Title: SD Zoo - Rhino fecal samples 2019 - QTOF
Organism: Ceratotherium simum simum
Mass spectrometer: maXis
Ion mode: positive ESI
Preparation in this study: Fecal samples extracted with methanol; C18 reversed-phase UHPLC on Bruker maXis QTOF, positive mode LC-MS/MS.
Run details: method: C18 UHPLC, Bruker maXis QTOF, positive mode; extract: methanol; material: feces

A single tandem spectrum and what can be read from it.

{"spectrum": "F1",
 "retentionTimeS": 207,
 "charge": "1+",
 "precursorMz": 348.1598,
 "peakList": [[255.1115, 0.03], [283.1053, 0.06], [304.1349, 0.13], [305.1401, 0.06], [311.1063, 0.09], [329.1085, 0.07], [332.1288, 0.07, "C21H18NO3+ (loss of CH4)"], [333.1371, 0.74, "C21H19NO3+•"], [334.1392, 0.23], [348.1598, 1.00, "C22H22NO3+ (precursor)"]]}
-> Composition C22H22NO3+; not identified further.
